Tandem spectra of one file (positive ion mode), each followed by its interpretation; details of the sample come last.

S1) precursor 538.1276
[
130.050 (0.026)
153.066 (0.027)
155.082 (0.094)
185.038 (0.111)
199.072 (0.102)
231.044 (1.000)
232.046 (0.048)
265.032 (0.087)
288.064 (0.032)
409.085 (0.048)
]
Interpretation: Likely formula C18H27N5O10S2 ([M+H]+, ion C18H28N5O10S2+). Class: Carboxylic acids and derivatives. Estimated probability 0.94. RT 21 s.
Fragment ions: m/z 409.085 C13H21N4O7S2+ | m/z 199.072 C8H11N2O4+ | m/z 155.082 C7H11N2O2+

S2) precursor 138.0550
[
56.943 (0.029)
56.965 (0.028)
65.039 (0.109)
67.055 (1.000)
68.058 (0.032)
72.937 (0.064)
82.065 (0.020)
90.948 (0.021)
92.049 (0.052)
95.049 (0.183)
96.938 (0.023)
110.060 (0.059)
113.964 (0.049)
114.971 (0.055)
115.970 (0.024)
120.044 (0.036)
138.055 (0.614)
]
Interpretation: Ion formula C7H8NO2+; adduct and structure open. Estimated probability 1.00. RT 75 s.
Fragment ions: m/z 138.055 precursor | m/z 110.060 C6H8NO+ (CO lost) | m/z 95.049 C6H7O+ (HNCO lost) | m/z 92.049 C6H6N+ (CH2O2 lost) | m/z 67.055 C5H7+ (C2HNO2 lost) | m/z 65.039 C5H5+ (C2H3NO2 lost)

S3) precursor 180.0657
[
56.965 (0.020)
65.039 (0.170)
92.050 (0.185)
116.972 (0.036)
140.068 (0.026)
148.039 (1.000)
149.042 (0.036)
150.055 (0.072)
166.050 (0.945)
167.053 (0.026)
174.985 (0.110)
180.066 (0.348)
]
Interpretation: Best ion formula, uncertain: C9H10NO3+. Estimated probability 0.68. RT 186 s.
Fragment ions: m/z 180.066 precursor | m/z 166.050 C8H8NO3+ (CH2 lost) | m/z 150.055 C8H8NO2+ (CH2O lost) | m/z 148.039 C8H6NO2+ (CH4O lost) | m/z 92.050 C6H6N+ (C3H4O3 lost) | m/z 65.039 C5H5+

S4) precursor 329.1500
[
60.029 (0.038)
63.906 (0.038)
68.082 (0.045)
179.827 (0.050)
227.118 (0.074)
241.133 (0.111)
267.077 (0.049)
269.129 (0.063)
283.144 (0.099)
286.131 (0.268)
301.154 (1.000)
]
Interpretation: Likely formula C18H20N2O4 ([M+H]+, ion C18H21N2O4+). Estimated probability 0.80. RT 343 s.
Fragment ions: m/z 301.154 C17H21N2O3+ (CO lost) | m/z 286.131 C16H18N2O3+• | m/z 283.144 C17H19N2O2+ (CH2O2 lost) | m/z 269.129 C16H17N2O2+ (C2H4O2 lost) | m/z 267.077 C15H11N2O3+ (C3H10O lost) | m/z 241.133 C15H17N2O+ (C3H4O3 lost) | m/z 227.118 C14H15N2O+
Possible structures for C18H20N2O4 [M+H]+ (probability): C=CC1=C(C)C(=Cc2[nH]c(C=O)c(CCC(=O)OC)c2C)NC1=O 6% | C=CC1=C(C)C(=O)NC1=Cc1[nH]c(C=O)c(CCC(=O)OC)c1C 6% | CCC1=C(C)C(=O)n2c1cc1c(C)c(CCC(=O)O)c(C)n1c2=O 4% | CCC1=C(C)C(=O)n2c1cc1c(C)c(CC(=O)OC)c(C)n1c2=O 3% | CCC1=C2CCc3c([nH]c(C=O)c3CCC(=O)OC)C=C2NC1=O 3% | other 78%

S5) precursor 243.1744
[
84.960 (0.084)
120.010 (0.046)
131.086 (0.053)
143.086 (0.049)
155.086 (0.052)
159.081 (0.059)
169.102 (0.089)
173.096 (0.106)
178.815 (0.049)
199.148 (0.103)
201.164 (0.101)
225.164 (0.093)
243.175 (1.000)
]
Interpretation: Ion formula C17H23O+; adduct and structure open. Estimated probability 0.99. RT 352 s.
Fragment ions: m/z 243.175 precursor | m/z 225.164 C17H21+ (H2O lost) | m/z 201.164 C15H21+ (C2H2O lost) | m/z 199.148 C15H19+ (C2H4O lost) | m/z 173.096 C12H13O+ (C5H10 lost) | m/z 169.102 C13H13+ (C4H10O lost) | m/z 159.081 C11H11O+ (C6H12 lost) | m/z 155.086 C12H11+ (C5H12O lost) | m/z 143.086 C11H11+ | m/z 131.086 C10H11+

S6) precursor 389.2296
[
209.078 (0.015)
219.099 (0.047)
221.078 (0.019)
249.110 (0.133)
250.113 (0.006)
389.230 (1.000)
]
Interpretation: Likely formula C21H34O5 ([M+Na]+, ion C21H34NaO5+). Estimated probability 0.92. RT 368 s.
Fragment ions: m/z 389.230 precursor | m/z 249.110 C12H18NaO4+ | m/z 221.078 C10H14NaO4+ | m/z 219.099 C11H16NaO3+ | m/z 209.078 C9H14NaO4+

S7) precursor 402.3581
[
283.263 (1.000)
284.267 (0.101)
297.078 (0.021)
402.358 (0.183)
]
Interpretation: Ion formula C23H48NO4+; adduct and structure open. Estimated probability 0.91. RT 399 s.
Fragment ions: m/z 402.358 precursor | m/z 283.263 C18H35O2+

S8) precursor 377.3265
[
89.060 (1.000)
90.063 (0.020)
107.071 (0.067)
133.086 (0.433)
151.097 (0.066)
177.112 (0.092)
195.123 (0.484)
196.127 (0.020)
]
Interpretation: Likely formula C21H44O5 ([M+H]+, ion C21H45O5+). Class: Organooxygen compounds. Estimated probability 0.98. RT 446 s.
Fragment ions: m/z 195.123 C8H19O5+ | m/z 151.097 C6H15O4+ | m/z 107.071 C4H11O3+
Possible structures for C21H44O5 [M+H]+ (probability): 2-[2-[2-(2-tridecoxyethoxy)ethoxy]ethoxy]ethanol, CCCCCCCCCCCCCOCCOCCOCCOCCO 46% | 2-[2-[2-[2-(11-methyldodecoxy)ethoxy]ethoxy]ethoxy]ethanol, CC(C)CCCCCCCCCCOCCOCCOCCOCCO 3% | other 51%

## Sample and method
Source: Mus musculus
Instrument: Q Exactive
Preparation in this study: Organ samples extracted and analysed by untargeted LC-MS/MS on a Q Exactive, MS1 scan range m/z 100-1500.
Sex: female
Material: blood
Dataset: ABX 3D Mouse Plates 22-28
